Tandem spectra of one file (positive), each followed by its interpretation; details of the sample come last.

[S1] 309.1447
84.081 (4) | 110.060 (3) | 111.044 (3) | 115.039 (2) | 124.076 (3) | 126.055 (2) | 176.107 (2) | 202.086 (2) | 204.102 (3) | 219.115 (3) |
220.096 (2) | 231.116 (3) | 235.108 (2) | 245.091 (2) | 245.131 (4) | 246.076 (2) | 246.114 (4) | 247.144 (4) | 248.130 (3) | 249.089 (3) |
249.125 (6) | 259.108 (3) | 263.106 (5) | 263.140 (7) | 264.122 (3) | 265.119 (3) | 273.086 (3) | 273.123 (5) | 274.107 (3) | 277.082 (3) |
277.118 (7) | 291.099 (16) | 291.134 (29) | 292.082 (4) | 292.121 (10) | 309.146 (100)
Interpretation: Composition C15H21N2O5+; not identified further. Confidence 1.00. Eluted at 139 s.
Fragment ions: m/z 84.081 C5H10N+ | m/z 110.060 C6H8NO+ (loss of C9H13NO4) | m/z 111.044 C6H7O2+ (loss of C9H14N2O3) | m/z 115.039 C5H7O3+ (loss of C10H14N2O2) | m/z 124.076 C7H10NO+ (loss of C8H11NO4) | m/z 126.055 C6H8NO2+ (loss of C9H13NO3) | m/z 176.107 C11H14NO+ (loss of C4H7NO4) | m/z 202.086 C12H12NO2+ (loss of C3H9NO3) | m/z 204.102 C12H14NO2+ (loss of C3H7NO3) | m/z 220.096 C12H14NO3+ (loss of C3H7NO2) | m/z 235.108 C12H15N2O3+ (loss of C3H6O2) | m/z 246.076 C13H12NO4+ (loss of C2H9NO) | m/z 246.114 C14H16NO3+ (loss of CH5NO2) | m/z 247.144 C14H19N2O2+ (loss of CH2O3) | m/z 259.108 C14H15N2O3+ (loss of CH6O2) | m/z 263.140 C14H19N2O3+ (loss of CH2O2) | m/z 264.122 C14H18NO4+ (loss of CH3NO) | m/z 265.119 C13H17N2O4+ (loss of C2H4O) | m/z 273.123 C15H17N2O3+ (loss of 2 H2O) | m/z 274.107 C15H16NO4+ (loss of H2O + NH3) | m/z 277.118 C14H17N2O4+ (loss of CH4O) | m/z 291.134 C15H19N2O4+ (loss of H2O) | m/z 309.146 precursor

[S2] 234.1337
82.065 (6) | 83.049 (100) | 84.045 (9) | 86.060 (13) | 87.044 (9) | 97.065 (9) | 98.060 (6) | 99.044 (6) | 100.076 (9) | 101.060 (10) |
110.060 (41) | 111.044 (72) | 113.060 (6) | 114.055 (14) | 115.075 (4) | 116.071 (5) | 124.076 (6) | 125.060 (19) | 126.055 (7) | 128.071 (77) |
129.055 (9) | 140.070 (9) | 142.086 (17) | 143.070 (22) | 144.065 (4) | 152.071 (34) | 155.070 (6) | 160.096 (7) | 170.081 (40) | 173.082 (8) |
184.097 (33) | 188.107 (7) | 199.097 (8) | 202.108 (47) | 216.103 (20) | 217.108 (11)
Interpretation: Composition C10H20NO5+; not identified further. Confidence 1.00. Eluted at 139 s.
Fragment ions: m/z 82.065 C5H8N+ (loss of C5H12O5) | m/z 83.049 C5H7O+ (loss of C5H13NO4) | m/z 84.045 C4H6NO+ (loss of C6H14O4) | m/z 86.060 C4H8NO+ (loss of C6H12O4) | m/z 87.044 C4H7O2+ (loss of C6H13NO3) | m/z 97.065 C6H9O+ (loss of C4H11NO4) | m/z 98.060 C5H8NO+ (loss of C5H12O4) | m/z 99.044 C5H7O2+ (loss of C5H13NO3) | m/z 100.076 C5H10NO+ (loss of C5H10O4) | m/z 101.060 C5H9O2+ (loss of C5H11NO3) | m/z 110.060 C6H8NO+ (loss of C4H12O4) | m/z 111.044 C6H7O2+ (loss of C4H13NO3) | m/z 113.060 C6H9O2+ (loss of C4H11NO3) | m/z 114.055 C5H8NO2+ (loss of C5H12O3) | m/z 115.075 C6H11O2+ (loss of C4H9NO3) | m/z 116.071 C5H10NO2+ (loss of C5H10O3) | m/z 124.076 C7H10NO+ (loss of C3H10O4) | m/z 125.060 C7H9O2+ (loss of C3H11NO3) | m/z 126.055 C6H8NO2+ (loss of C4H12O3) | m/z 128.071 C6H10NO2+ (loss of C4H10O3) | m/z 129.055 C6H9O3+ (loss of C4H11NO2) | m/z 140.070 C7H10NO2+ (loss of C3H10O3) | m/z 142.086 C7H12NO2+ (loss of C3H8O3) | m/z 143.070 C7H11O3+ (loss of C3H9NO2) | m/z 144.065 C6H10NO3+ (loss of C4H10O2) | m/z 152.071 C8H10NO2+ (loss of C2H10O3) | m/z 155.070 C8H11O3+ (loss of C2H9NO2) | m/z 160.096 C7H14NO3+ (loss of C3H6O2) | m/z 170.081 C8H12NO3+ (loss of C2H8O2) | m/z 173.082 C8H13O4+ (loss of C2H7NO) | m/z 184.097 C9H14NO3+ (loss of CH6O2) | m/z 199.097 C10H15O4+ (loss of H2O + NH3) | m/z 202.108 C9H16NO4+ (loss of CH4O) | m/z 217.108 C10H17O5+ (loss of NH3)

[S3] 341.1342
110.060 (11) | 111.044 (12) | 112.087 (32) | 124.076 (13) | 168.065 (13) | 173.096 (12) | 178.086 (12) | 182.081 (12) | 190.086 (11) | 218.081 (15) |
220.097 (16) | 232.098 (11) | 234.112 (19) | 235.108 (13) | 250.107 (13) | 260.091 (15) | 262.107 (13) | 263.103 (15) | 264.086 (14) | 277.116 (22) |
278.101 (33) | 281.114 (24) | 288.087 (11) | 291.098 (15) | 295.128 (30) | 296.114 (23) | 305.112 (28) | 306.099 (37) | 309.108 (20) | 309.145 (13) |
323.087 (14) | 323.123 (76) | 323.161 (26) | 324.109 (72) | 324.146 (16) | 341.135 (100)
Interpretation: Composition C15H21N2O7+; not identified further. Confidence 0.99. Eluted at 140 s.
Fragment ions: m/z 110.060 C6H8NO+ | m/z 111.044 C6H7O2+ | m/z 124.076 C7H10NO+ | m/z 168.065 C8H10NO3+ (loss of C7H11NO4) | m/z 173.096 C12H13O+ (loss of C3H8N2O6) | m/z 178.086 C10H12NO2+ (loss of C5H9NO5) | m/z 182.081 C9H12NO3+ (loss of C6H9NO4) | m/z 190.086 C11H12NO2+ (loss of C4H9NO5) | m/z 218.081 C12H12NO3+ (loss of C3H9NO4) | m/z 220.097 C12H14NO3+ (loss of C3H7NO4) | m/z 232.098 C13H14NO3+ (loss of C2H7NO4) | m/z 234.112 C13H16NO3+ (loss of C2H5NO4) | m/z 235.108 C12H15N2O3+ (loss of C3H6O4) | m/z 250.107 C13H16NO4+ (loss of C2H5NO3) | m/z 260.091 C14H14NO4+ (loss of CH7NO3) | m/z 262.107 C14H16NO4+ (loss of CH5NO3) | m/z 263.103 C13H15N2O4+ (loss of C2H6O3) | m/z 281.114 C13H17N2O5+ (loss of C2H4O2) | m/z 288.087 C15H14NO5+ (loss of 2 H2O + NH3) | m/z 291.098 C14H15N2O5+ (loss of CH6O2) | m/z 295.128 C14H19N2O5+ (loss of CH2O2) | m/z 309.108 C14H17N2O6+ (loss of CH4O) | m/z 323.123 C15H19N2O6+ (loss of H2O) | m/z 324.109 C15H18NO7+ (loss of NH3) | m/z 341.135 precursor

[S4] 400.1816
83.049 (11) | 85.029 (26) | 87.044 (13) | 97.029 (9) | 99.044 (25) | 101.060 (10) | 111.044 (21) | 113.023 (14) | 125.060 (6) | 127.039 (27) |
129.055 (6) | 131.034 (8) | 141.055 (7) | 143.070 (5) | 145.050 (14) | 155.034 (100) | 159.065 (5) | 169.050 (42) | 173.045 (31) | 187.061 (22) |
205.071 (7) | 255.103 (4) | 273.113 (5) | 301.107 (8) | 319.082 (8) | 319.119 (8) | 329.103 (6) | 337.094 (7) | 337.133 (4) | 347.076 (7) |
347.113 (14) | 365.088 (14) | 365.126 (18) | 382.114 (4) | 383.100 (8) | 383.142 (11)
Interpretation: Ion C15H30NO11+, likely [M+NH4]+ of C15H26O11; structure open. Class: Organooxygen compounds. Confidence 0.99. Eluted at 140 s.
Fragment ions: m/z 83.049 C5H7O+ | m/z 85.029 C4H5O2+ | m/z 87.044 C4H7O2+ | m/z 97.029 C5H5O2+ | m/z 99.044 C5H7O2+ | m/z 101.060 C5H9O2+ | m/z 111.044 C6H7O2+ | m/z 113.023 C5H5O3+ | m/z 125.060 C7H9O2+ | m/z 127.039 C6H7O3+ | m/z 129.055 C6H9O3+ | m/z 131.034 C5H7O4+ | m/z 141.055 C7H9O3+ | m/z 143.070 C7H11O3+ | m/z 145.050 C6H9O4+ | m/z 155.034 C7H7O4+ | m/z 159.065 C7H11O4+ | m/z 169.050 C8H9O4+ | m/z 173.045 C7H9O5+ | m/z 187.061 C8H11O5+ | m/z 205.071 C8H13O6+ (loss of C7H17NO5)

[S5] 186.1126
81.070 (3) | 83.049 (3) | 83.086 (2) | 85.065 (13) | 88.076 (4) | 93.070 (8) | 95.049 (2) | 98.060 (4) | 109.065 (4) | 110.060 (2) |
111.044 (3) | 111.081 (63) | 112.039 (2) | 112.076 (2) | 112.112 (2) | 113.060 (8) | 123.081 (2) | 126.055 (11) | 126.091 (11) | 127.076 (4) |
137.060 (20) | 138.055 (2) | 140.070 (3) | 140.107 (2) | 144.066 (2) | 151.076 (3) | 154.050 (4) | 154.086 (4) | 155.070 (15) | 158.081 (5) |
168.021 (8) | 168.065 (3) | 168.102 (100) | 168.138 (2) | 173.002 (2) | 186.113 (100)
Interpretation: Composition C9H16NO3+; not identified further. Confidence 1.00. Eluted at 141 s.
Fragment ions: m/z 85.065 C5H9O+ (loss of C4H7NO2) | m/z 93.070 C7H9+ (loss of C2H7NO3) | m/z 109.065 C7H9O+ (loss of C2H7NO2) | m/z 111.081 C7H11O+ (loss of C2H5NO2) | m/z 113.060 C6H9O2+ (loss of C3H7NO) | m/z 126.055 C6H8NO2+ (loss of C3H8O) | m/z 126.091 C7H12NO+ (loss of C2H4O2) | m/z 137.060 C8H9O2+ (loss of CH7NO) | m/z 155.070 C8H11O3+ (loss of CH5N) | m/z 158.081 C7H12NO3+ (loss of C2H4) | m/z 168.102 C9H14NO2+ (loss of H2O) | m/z 186.113 precursor

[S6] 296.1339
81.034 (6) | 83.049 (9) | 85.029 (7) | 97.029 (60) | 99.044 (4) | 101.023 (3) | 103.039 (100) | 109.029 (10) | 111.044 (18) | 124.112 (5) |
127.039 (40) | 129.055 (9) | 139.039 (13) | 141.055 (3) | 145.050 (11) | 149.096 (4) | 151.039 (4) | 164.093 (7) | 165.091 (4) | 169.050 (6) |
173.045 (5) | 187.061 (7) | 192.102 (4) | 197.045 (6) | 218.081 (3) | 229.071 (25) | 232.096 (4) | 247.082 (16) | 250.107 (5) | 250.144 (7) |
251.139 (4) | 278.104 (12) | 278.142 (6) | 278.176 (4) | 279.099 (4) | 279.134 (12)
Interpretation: Ion C11H22NO8+, likely [M+NH4]+ of C11H18O8; structure open. Confidence 0.90. Eluted at 141 s.
Fragment ions: m/z 81.034 C5H5O+ | m/z 83.049 C5H7O+ | m/z 85.029 C4H5O2+ | m/z 97.029 C5H5O2+ (loss of C6H17NO6) | m/z 103.039 C4H7O3+ (loss of C7H15NO5) | m/z 109.029 C6H5O2+ (loss of C5H17NO6) | m/z 111.044 C6H7O2+ (loss of C5H15NO6) | m/z 127.039 C6H7O3+ (loss of C5H15NO5) | m/z 129.055 C6H9O3+ (loss of C5H13NO5) | m/z 139.039 C7H7O3+ (loss of C4H15NO5) | m/z 145.050 C6H9O4+ (loss of C5H13NO4) | m/z 149.096 C10H13O+ (loss of CH9NO7) | m/z 169.050 C8H9O4+ (loss of C3H13NO4) | m/z 187.061 C8H11O5+ (loss of C3H11NO3) | m/z 197.045 C9H9O5+ (loss of C2H13NO3) | m/z 229.071 C10H13O6+ (loss of CH9NO2) | m/z 247.082 C10H15O7+ (loss of CH7NO)

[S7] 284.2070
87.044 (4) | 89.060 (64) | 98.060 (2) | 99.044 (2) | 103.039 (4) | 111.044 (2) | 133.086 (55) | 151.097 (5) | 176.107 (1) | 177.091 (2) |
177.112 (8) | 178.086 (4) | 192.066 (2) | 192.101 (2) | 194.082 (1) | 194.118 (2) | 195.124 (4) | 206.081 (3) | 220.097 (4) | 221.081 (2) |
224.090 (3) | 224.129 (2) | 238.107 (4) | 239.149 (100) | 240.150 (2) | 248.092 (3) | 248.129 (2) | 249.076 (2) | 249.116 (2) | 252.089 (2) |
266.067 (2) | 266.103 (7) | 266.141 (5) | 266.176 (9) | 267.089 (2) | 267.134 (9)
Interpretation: Ion C12H30NO6+, likely [M+NH4]+ of C12H26O6; structure open. Class: Organooxygen compounds. Confidence 0.92. Eluted at 143 s.
Fragment ions: m/z 89.060 C4H9O2+ (loss of C8H21NO4) | m/z 133.086 C6H13O3+ (loss of C6H17NO3) | m/z 151.097 C6H15O4+ (loss of C6H15NO2) | m/z 239.149 C10H23O6+ (loss of C2H7N)
Ranked candidates for C12H26O6 [M+NH4]+: 3,6,9,12,15-Pentaoxaheptadecan-1-ol, CCOCCOCCOCCOCCOCCO 41% | not listed 59%

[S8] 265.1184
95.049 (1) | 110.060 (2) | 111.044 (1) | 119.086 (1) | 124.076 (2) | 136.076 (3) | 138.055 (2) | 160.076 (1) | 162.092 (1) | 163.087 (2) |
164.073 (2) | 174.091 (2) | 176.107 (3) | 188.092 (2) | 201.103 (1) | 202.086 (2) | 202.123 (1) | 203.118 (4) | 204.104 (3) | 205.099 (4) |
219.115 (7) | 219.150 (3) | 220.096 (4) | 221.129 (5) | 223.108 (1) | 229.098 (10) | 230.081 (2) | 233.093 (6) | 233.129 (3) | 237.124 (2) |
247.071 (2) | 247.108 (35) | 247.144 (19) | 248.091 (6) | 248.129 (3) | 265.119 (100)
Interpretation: Composition C13H17N2O4+; not identified further. Confidence 1.00. Eluted at 143 s.
Fragment ions: m/z 95.049 C6H7O+ (loss of C7H10N2O3) | m/z 110.060 C6H8NO+ (loss of C7H9NO3) | m/z 111.044 C6H7O2+ (loss of C7H10N2O2) | m/z 119.086 C9H11+ (loss of C4H6N2O4) | m/z 124.076 C7H10NO+ (loss of C6H7NO3) | m/z 136.076 C8H10NO+ (loss of C5H7NO3) | m/z 138.055 C7H8NO2+ (loss of C6H9NO2) | m/z 160.076 C10H10NO+ (loss of C3H7NO3) | m/z 162.092 C10H12NO+ (loss of C3H5NO3) | m/z 163.087 C9H11N2O+ (loss of C4H6O3) | m/z 174.091 C11H12NO+ (loss of C2H5NO3) | m/z 176.107 C11H14NO+ (loss of C2H3NO3) | m/z 188.092 C8H14NO4+ (loss of C5H3N) | m/z 201.103 C12H13N2O+ (loss of CH2O2 + H2O) | m/z 202.086 C12H12NO2+ (loss of CH5NO2) | m/z 203.118 C12H15N2O+ (loss of CH2O3) | m/z 220.096 C12H14NO3+ (loss of CH3NO) | m/z 221.129 C12H17N2O2+ (loss of CO2) | m/z 223.108 C11H15N2O3+ (loss of C2H2O) | m/z 229.098 C13H13N2O2+ (loss of 2 H2O) | m/z 230.081 C13H12NO3+ (loss of H2O + NH3) | m/z 233.093 C12H13N2O3+ (loss of CH4O) | m/z 237.124 C12H17N2O3+ (loss of CO) | m/z 247.108 C13H15N2O3+ (loss of H2O) | m/z 248.091 C13H14NO4+ (loss of NH3) | m/z 265.119 precursor

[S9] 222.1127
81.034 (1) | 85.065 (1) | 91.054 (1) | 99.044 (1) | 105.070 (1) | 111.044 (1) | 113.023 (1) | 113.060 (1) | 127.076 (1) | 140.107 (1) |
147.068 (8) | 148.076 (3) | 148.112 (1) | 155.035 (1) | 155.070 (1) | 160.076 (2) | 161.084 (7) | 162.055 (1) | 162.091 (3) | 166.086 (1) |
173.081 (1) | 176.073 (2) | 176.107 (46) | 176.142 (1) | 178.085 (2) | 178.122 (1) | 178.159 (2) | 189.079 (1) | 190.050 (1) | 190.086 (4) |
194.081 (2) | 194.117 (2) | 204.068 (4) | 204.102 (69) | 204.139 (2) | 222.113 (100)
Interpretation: Ion C12H16NO3+, likely [M+H]+ of C12H15NO3; structure open. Confidence 0.92. Eluted at 144 s.
Fragment ions: m/z 147.068 C9H9NO+• | m/z 148.076 C9H10NO+ (loss of C3H6O2) | m/z 161.084 C10H11NO+• | m/z 162.091 C10H12NO+ (loss of C2H4O2) | m/z 176.107 C11H14NO+ (loss of CH2O2) | m/z 190.086 C11H12NO2+ (loss of CH4O) | m/z 204.102 C12H14NO2+ (loss of H2O) | m/z 222.113 precursor

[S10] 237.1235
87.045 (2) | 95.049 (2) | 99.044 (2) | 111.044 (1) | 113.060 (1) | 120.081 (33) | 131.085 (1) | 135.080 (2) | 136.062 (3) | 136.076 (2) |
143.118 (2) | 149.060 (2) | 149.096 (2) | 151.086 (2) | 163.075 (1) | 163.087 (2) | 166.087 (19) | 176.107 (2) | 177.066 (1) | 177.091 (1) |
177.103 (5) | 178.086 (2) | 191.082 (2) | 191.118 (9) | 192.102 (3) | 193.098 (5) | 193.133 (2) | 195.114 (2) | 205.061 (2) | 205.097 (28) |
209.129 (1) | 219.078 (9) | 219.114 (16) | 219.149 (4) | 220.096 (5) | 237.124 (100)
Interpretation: Composition C12H17N2O3+; not identified further. Confidence 1.00. Eluted at 146 s.
Fragment ions: m/z 87.045 C4H7O2+ (loss of C8H10N2O) | m/z 95.049 C6H7O+ (loss of C6H10N2O2) | m/z 99.044 C5H7O2+ (loss of C7H10N2O) | m/z 111.044 C6H7O2+ (loss of C6H10N2O) | m/z 113.060 C6H9O2+ (loss of C6H8N2O) | m/z 120.081 C8H10N+ (loss of C4H7NO3) | m/z 131.085 C10H11+ (loss of C2H6N2O3) | m/z 135.080 C9H11O+ (loss of C3H6N2O2) | m/z 136.076 C8H10NO+ (loss of C4H7NO2) | m/z 149.060 C9H9O2+ (loss of C3H8N2O) | m/z 149.096 C10H13O+ (loss of C2H4N2O2) | m/z 151.086 C8H11N2O+ (loss of C4H6O2) | m/z 163.075 C10H11O2+ (loss of C2H6N2O) | m/z 163.087 C9H11N2O+ (loss of C3H6O2) | m/z 166.087 C9H12NO2+ (loss of C3H5NO) | m/z 176.107 C11H14NO+ (loss of CH3NO2) | m/z 177.066 C9H9N2O2+ (loss of C3H8O) | m/z 177.091 C11H13O2+ (loss of CH4N2O) | m/z 177.103 C10H13N2O+ (loss of C2H4O2) | m/z 178.086 C10H12NO2+ (loss of C2H5NO) | m/z 191.082 C10H11N2O2+ (loss of C2H6O) | m/z 191.118 C11H15N2O+ (loss of CH2O2) | m/z 192.102 C11H14NO2+ (loss of CH3NO) | m/z 193.098 C10H13N2O2+ (loss of C2H4O) | m/z 193.133 C11H17N2O+ (loss of CO2) | m/z 195.114 C10H15N2O2+ (loss of C2H2O) | m/z 205.097 C11H13N2O2+ (loss of CH4O) | m/z 209.129 C11H17N2O2+ (loss of CO) | m/z 219.114 C12H15N2O2+ (loss of H2O) | m/z 220.096 C12H14NO3+ (loss of NH3) | m/z 237.124 precursor

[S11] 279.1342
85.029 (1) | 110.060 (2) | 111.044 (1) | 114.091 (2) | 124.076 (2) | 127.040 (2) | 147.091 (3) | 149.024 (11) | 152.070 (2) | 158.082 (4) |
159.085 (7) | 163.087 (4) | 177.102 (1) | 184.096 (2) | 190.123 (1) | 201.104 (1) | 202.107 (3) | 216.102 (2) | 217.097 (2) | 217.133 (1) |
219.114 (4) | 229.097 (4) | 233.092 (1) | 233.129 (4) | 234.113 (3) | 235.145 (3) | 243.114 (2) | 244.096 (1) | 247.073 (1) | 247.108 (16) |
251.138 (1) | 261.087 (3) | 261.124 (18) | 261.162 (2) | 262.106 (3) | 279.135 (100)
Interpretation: Composition C14H19N2O4+; not identified further. Confidence 0.95. Eluted at 146 s.
Fragment ions: m/z 85.029 C4H5O2+ (loss of C10H14N2O2) | m/z 110.060 C6H8NO+ (loss of C8H11NO3) | m/z 111.044 C6H7O2+ (loss of C8H12N2O2) | m/z 114.091 C6H12NO+ (loss of C8H7NO3) | m/z 124.076 C7H10NO+ (loss of C7H9NO3) | m/z 127.040 C6H7O3+ (loss of C8H12N2O) | m/z 147.091 C9H11N2+ (loss of C5H8O4) | m/z 149.024 C8H5O3+ (loss of C6H14N2O) | m/z 152.070 C8H10NO2+ (loss of C6H9NO2) | m/z 158.082 C7H12NO3+ (loss of C7H7NO) | m/z 163.087 C9H11N2O+ (loss of C5H8O3) | m/z 177.102 C10H13N2O+ (loss of C4H6O3) | m/z 184.096 C9H14NO3+ (loss of C5H5NO) | m/z 190.123 C12H16NO+ (loss of C2H3NO3) | m/z 202.107 C9H16NO4+ (loss of C5H3N) | m/z 216.102 C13H14NO2+ (loss of CH5NO2) | m/z 217.097 C12H13N2O2+ (loss of C2H6O2) | m/z 217.133 C13H17N2O+ (loss of CH2O3) | m/z 219.114 C12H15N2O2+ (loss of C2H4O2) | m/z 229.097 C13H13N2O2+ (loss of CH6O2) | m/z 233.092 C12H13N2O3+ (loss of C2H6O) | m/z 233.129 C13H17N2O2+ (loss of CH2O2) | m/z 234.113 C13H16NO3+ (loss of CH3NO) | m/z 235.145 C13H19N2O2+ (loss of CO2) | m/z 244.096 C14H14NO3+ (loss of H2O + NH3) | m/z 247.108 C13H15N2O3+ (loss of CH4O) | m/z 261.124 C14H17N2O3+ (loss of H2O) | m/z 279.135 precursor

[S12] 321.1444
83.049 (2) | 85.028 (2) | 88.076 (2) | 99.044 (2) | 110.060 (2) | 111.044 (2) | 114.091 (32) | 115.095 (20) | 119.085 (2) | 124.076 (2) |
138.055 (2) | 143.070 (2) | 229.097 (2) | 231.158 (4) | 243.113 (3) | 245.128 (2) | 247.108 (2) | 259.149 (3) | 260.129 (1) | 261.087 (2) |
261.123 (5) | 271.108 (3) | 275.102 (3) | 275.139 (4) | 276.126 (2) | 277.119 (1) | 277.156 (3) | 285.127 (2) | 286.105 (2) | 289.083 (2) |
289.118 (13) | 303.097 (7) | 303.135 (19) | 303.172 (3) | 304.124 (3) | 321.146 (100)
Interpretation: Composition C16H21N2O5+; not identified further. Confidence 0.99. Eluted at 148 s.
Fragment ions: m/z 83.049 C5H7O+ | m/z 85.028 C4H5O2+ | m/z 88.076 C4H10NO+ | m/z 99.044 C5H7O2+ | m/z 110.060 C6H8NO+ | m/z 111.044 C6H7O2+ | m/z 114.091 C6H12NO+ | m/z 119.085 C9H11+ | m/z 124.076 C7H10NO+ (loss of C9H11NO4) | m/z 138.055 C7H8NO2+ (loss of C9H13NO3) | m/z 143.070 C7H11O3+ (loss of C9H10N2O2) | m/z 229.097 C13H13N2O2+ (loss of C3H8O3) | m/z 243.113 C14H15N2O2+ (loss of C2H6O3) | m/z 245.128 C14H17N2O2+ (loss of C2H4O3) | m/z 247.108 C13H15N2O3+ (loss of C3H6O2) | m/z 260.129 C15H18NO3+ (loss of CH3NO2) | m/z 261.087 C13H13N2O4+ (loss of C3H8O) | m/z 261.123 C14H17N2O3+ (loss of C2H4O2) | m/z 271.108 C15H15N2O3+ (loss of CH6O2) | m/z 275.102 C14H15N2O4+ (loss of C2H6O) | m/z 275.139 C15H19N2O3+ (loss of CH2O2) | m/z 277.119 C14H17N2O4+ (loss of C2H4O) | m/z 277.156 C15H21N2O3+ (loss of CO2) | m/z 289.118 C15H17N2O4+ (loss of CH4O) | m/z 303.135 C16H19N2O4+ (loss of H2O) | m/z 321.146 precursor

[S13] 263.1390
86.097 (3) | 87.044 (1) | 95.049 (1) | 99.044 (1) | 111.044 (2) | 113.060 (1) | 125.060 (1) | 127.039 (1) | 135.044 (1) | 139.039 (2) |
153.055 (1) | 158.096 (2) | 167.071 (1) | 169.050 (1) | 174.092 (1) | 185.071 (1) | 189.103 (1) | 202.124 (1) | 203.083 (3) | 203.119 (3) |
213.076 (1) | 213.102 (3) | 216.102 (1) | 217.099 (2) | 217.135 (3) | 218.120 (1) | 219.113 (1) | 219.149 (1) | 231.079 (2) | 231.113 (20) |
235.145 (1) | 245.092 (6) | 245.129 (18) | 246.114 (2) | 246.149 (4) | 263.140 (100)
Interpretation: Composition C14H19N2O3+; not identified further. Confidence 1.00. Eluted at 149 s.
Fragment ions: m/z 86.097 C5H12N+ (loss of C9H7NO3) | m/z 87.044 C4H7O2+ (loss of C10H12N2O) | m/z 95.049 C6H7O+ (loss of C8H12N2O2) | m/z 99.044 C5H7O2+ (loss of C9H12N2O) | m/z 111.044 C6H7O2+ (loss of C8H12N2O) | m/z 113.060 C6H9O2+ (loss of C8H10N2O) | m/z 125.060 C7H9O2+ (loss of C7H10N2O) | m/z 127.039 C6H7O3+ (loss of C8H12N2) | m/z 135.044 C8H7O2+ (loss of C6H12N2O) | m/z 139.039 C7H7O3+ (loss of C7H12N2) | m/z 153.055 C8H9O3+ (loss of C6H10N2) | m/z 158.096 C11H12N+ (loss of C3H7NO3) | m/z 167.071 C9H11O3+ (loss of C5H8N2) | m/z 174.092 C11H12NO+ (loss of C3H7NO2) | m/z 185.071 C11H9N2O+ (loss of C3H10O2) | m/z 189.103 C11H13N2O+ (loss of C3H6O2) | m/z 202.124 C13H16NO+ (loss of CH3NO2) | m/z 203.119 C12H15N2O+ (loss of C2H4O2) | m/z 213.102 C13H13N2O+ (loss of CH6O2) | m/z 216.102 C13H14NO2+ (loss of CH5NO) | m/z 219.113 C12H15N2O2+ (loss of C2H4O) | m/z 219.149 C13H19N2O+ (loss of CO2) | m/z 231.113 C13H15N2O2+ (loss of CH4O) | m/z 235.145 C13H19N2O2+ (loss of CO) | m/z 245.129 C14H17N2O2+ (loss of H2O) | m/z 263.140 precursor

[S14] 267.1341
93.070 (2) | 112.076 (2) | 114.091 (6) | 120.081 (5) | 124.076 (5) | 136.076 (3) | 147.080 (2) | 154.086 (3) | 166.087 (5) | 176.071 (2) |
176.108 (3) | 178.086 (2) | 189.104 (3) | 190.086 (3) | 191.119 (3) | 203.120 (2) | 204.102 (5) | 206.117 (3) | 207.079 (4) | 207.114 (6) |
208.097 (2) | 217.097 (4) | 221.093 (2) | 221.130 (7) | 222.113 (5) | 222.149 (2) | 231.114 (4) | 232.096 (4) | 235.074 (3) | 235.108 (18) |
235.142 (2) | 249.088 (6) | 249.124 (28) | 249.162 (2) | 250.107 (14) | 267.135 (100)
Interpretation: Composition C13H19N2O4+; not identified further. Confidence 0.92. Eluted at 149 s.
Fragment ions: m/z 93.070 C7H9+ (loss of C6H10N2O4) | m/z 112.076 C6H10NO+ (loss of C7H9NO3) | m/z 114.091 C6H12NO+ (loss of C7H7NO3) | m/z 120.081 C8H10N+ (loss of C5H9NO4) | m/z 124.076 C7H10NO+ (loss of C6H9NO3) | m/z 136.076 C8H10NO+ (loss of C5H9NO3) | m/z 147.080 C10H11O+ (loss of C3H8N2O3) | m/z 154.086 C8H12NO2+ (loss of C5H7NO2) | m/z 166.087 C9H12NO2+ (loss of C4H7NO2) | m/z 176.071 C10H10NO2+ (loss of C3H9NO2) | m/z 176.108 C11H14NO+ (loss of C2H5NO3) | m/z 178.086 C10H12NO2+ (loss of C3H7NO2) | m/z 190.086 C11H12NO2+ (loss of C2H7NO2) | m/z 204.102 C12H14NO2+ (loss of CH5NO2) | m/z 206.117 C12H16NO2+ (loss of CH3NO2) | m/z 207.114 C11H15N2O2+ (loss of C2H4O2) | m/z 208.097 C11H14NO3+ (loss of C2H5NO) | m/z 217.097 C12H13N2O2+ (loss of CH6O2) | m/z 221.093 C11H13N2O3+ (loss of C2H6O) | m/z 221.130 C12H17N2O2+ (loss of CH2O2) | m/z 222.113 C12H16NO3+ (loss of CH3NO) | m/z 232.096 C13H14NO3+ (loss of H2O + NH3) | m/z 235.108 C12H15N2O3+ (loss of CH4O) | m/z 249.124 C13H17N2O3+ (loss of H2O) | m/z 250.107 C13H16NO4+ (loss of NH3) | m/z 267.135 precursor

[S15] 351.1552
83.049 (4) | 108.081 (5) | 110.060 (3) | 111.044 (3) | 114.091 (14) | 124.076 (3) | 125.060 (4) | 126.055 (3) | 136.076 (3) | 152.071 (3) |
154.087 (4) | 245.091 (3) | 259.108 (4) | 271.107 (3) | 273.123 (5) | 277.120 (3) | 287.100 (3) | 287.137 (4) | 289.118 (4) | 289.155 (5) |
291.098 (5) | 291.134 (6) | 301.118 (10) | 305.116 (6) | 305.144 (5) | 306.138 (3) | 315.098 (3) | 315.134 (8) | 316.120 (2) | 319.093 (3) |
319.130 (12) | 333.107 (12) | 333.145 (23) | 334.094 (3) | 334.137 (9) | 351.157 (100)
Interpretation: Composition C17H23N2O6+; not identified further. Confidence 0.91. Eluted at 152 s.
Fragment ions: m/z 83.049 C5H7O+ | m/z 108.081 C7H10N+ | m/z 110.060 C6H8NO+ | m/z 111.044 C6H7O2+ | m/z 114.091 C6H12NO+ | m/z 124.076 C7H10NO+ | m/z 125.060 C7H9O2+ | m/z 126.055 C6H8NO2+ | m/z 136.076 C8H10NO+ | m/z 152.071 C8H10NO2+ (loss of C9H13NO4) | m/z 154.087 C8H12NO2+ (loss of C9H11NO4) | m/z 259.108 C14H15N2O3+ (loss of C3H8O3) | m/z 273.123 C15H17N2O3+ (loss of C2H6O3) | m/z 277.120 C14H17N2O4+ (loss of C3H6O2) | m/z 287.137 C13H21NO6+• | m/z 289.118 C15H17N2O4+ (loss of C2H6O2) | m/z 289.155 C16H21N2O3+ (loss of CH2O3) | m/z 291.098 C14H15N2O5+ (loss of C3H8O) | m/z 291.134 C15H19N2O4+ (loss of C2H4O2) | m/z 301.118 C16H17N2O4+ (loss of CH6O2) | m/z 315.134 C17H19N2O4+ (loss of 2 H2O) | m/z 319.130 C16H19N2O5+ (loss of CH4O) | m/z 333.145 C17H21N2O5+ (loss of H2O) | m/z 351.157 precursor

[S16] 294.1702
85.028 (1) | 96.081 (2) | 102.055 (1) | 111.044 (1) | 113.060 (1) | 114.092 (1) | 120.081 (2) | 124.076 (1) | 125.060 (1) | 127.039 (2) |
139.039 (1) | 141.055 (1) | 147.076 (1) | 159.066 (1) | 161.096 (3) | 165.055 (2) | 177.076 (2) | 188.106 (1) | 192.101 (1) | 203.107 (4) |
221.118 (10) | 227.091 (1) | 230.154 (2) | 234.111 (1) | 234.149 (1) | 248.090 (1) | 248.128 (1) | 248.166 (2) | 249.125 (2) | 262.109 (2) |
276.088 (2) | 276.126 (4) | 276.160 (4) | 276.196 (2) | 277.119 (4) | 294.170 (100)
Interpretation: Composition C16H24NO4+; not identified further. Confidence 0.97. Eluted at 154 s.
Fragment ions: m/z 85.028 C4H5O2+ | m/z 96.081 C6H10N+ (loss of C10H14O4) | m/z 102.055 C4H8NO2+ (loss of C12H16O2) | m/z 111.044 C6H7O2+ (loss of C10H17NO2) | m/z 113.060 C6H9O2+ (loss of C10H15NO2) | m/z 114.092 C6H12NO+ (loss of C10H12O3) | m/z 120.081 C8H10N+ (loss of C8H14O4) | m/z 124.076 C7H10NO+ (loss of C9H14O3) | m/z 125.060 C7H9O2+ (loss of C9H15NO2) | m/z 127.039 C6H7O3+ (loss of C10H17NO) | m/z 139.039 C7H7O3+ (loss of C9H17NO) | m/z 141.055 C7H9O3+ (loss of C9H15NO) | m/z 159.066 C7H11O4+ (loss of C9H13N) | m/z 161.096 C11H13O+ (loss of C5H11NO3) | m/z 165.055 C9H9O3+ (loss of C7H15NO) | m/z 188.106 C12H14NO+ (loss of C4H10O3) | m/z 192.101 C11H14NO2+ (loss of C5H10O2) | m/z 203.107 C13H15O2+ (loss of C3H9NO2) | m/z 221.118 C13H17O3+ (loss of C3H7NO) | m/z 230.154 C15H20NO+ (loss of CH2O2 + H2O) | m/z 234.149 C14H20NO2+ (loss of C2H4O2) | m/z 248.128 C14H18NO3+ (loss of C2H6O) | m/z 276.160 C16H22NO3+ (loss of H2O) | m/z 294.170 precursor

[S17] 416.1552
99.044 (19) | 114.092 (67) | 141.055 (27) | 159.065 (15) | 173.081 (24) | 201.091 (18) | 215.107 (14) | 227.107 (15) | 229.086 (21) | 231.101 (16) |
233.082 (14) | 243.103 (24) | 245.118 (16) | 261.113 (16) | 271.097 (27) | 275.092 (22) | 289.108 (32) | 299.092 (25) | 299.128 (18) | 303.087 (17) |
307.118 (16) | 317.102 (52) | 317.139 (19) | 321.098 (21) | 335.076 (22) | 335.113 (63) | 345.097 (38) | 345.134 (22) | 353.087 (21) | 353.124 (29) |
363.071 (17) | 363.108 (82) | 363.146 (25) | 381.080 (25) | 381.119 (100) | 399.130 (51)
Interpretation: Composition C18H26NO10+; not identified further. Confidence 1.00. Eluted at 155 s.
Fragment ions: m/z 99.044 C5H7O2+ | m/z 141.055 C7H9O3+ | m/z 159.065 C7H11O4+ | m/z 173.081 C8H13O4+ | m/z 201.091 C13H13O2+ | m/z 215.107 C14H15O2+ | m/z 227.107 C15H15O2+ (loss of C3H11NO8) | m/z 231.101 C14H15O3+ (loss of C4H11NO7) | m/z 233.082 C13H13O4+ (loss of C5H13NO6) | m/z 243.103 C15H15O3+ (loss of C3H11NO7) | m/z 245.118 C15H17O3+ (loss of C3H9NO7) | m/z 261.113 C15H17O4+ (loss of C3H9NO6) | m/z 271.097 C16H15O4+ (loss of C2H11NO6) | m/z 275.092 C15H15O5+ (loss of C3H11NO5) | m/z 289.108 C16H17O5+ (loss of C2H9NO5) | m/z 299.092 C17H15O5+ (loss of CH11NO5) | m/z 303.087 C16H15O6+ (loss of C2H11NO4) | m/z 307.118 C16H19O6+ (loss of C2H7NO4) | m/z 317.102 C17H17O6+ (loss of CH9NO4) | m/z 321.098 C16H17O7+ (loss of C2H9NO3) | m/z 335.076 C16H15O8+ (loss of C2H11NO2) | m/z 335.113 C17H19O7+ (loss of CH7NO3) | m/z 345.097 C18H17O7+ (loss of H9NO3) | m/z 353.087 C16H17O9+ (loss of C2H9NO) | m/z 353.124 C17H21O8+ (loss of CH5NO2) | m/z 363.108 C18H19O8+ (loss of 2 H2O + NH3) | m/z 381.119 C18H21O9+ (loss of H2O + NH3) | m/z 399.130 C18H23O10+ (loss of NH3)

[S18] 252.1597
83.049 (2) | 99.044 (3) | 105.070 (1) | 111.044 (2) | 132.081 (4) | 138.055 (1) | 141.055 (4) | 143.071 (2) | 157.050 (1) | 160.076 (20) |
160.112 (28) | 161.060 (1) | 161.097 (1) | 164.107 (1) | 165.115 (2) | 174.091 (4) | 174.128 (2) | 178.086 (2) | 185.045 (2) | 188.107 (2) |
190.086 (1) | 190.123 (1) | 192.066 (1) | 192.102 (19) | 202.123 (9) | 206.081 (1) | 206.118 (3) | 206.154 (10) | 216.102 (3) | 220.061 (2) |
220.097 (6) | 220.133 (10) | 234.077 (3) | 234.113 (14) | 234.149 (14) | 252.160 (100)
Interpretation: Ion C14H22NO3+, likely [M+H]+ of C14H21NO3; structure open. Confidence 0.90. Eluted at 158 s.
Fragment ions: m/z 83.049 C5H7O+ (loss of C9H15NO2) | m/z 99.044 C5H7O2+ (loss of C9H15NO) | m/z 105.070 C8H9+ (loss of C6H13NO3) | m/z 111.044 C6H7O2+ (loss of C8H15NO) | m/z 132.081 C9H10N+ (loss of C5H12O3) | m/z 138.055 C7H8NO2+ (loss of C7H14O) | m/z 141.055 C7H9O3+ (loss of C7H13N) | m/z 143.071 C7H11O3+ (loss of C7H11N) | m/z 160.112 C11H14N+ (loss of C3H8O3) | m/z 164.107 C10H14NO+ (loss of C4H8O2) | m/z 174.091 C11H12NO+ (loss of C3H10O2) | m/z 174.128 C12H16N+ (loss of C2H6O3) | m/z 178.086 C10H12NO2+ (loss of C4H10O) | m/z 188.107 C12H14NO+ (loss of C2H8O2) | m/z 190.086 C11H12NO2+ (loss of C3H10O) | m/z 190.123 C12H16NO+ (loss of C2H6O2) | m/z 192.102 C11H14NO2+ (loss of C3H8O) | m/z 202.123 C13H16NO+ (loss of CH6O2) | m/z 206.118 C12H16NO2+ (loss of C2H6O) | m/z 206.154 C13H20NO+ (loss of CH2O2) | m/z 220.133 C13H18NO2+ (loss of CH4O) | m/z 234.149 C14H20NO2+ (loss of H2O) | m/z 252.160 precursor

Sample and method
Source given for the study: Ocean Environmental Samples
Acquired on: Q Exactive
Method: Q Exactive
Setting: ocean, CCE P2107 cruise
Project: 220420 CCEP2107JA EnvMetabOrbi
Repository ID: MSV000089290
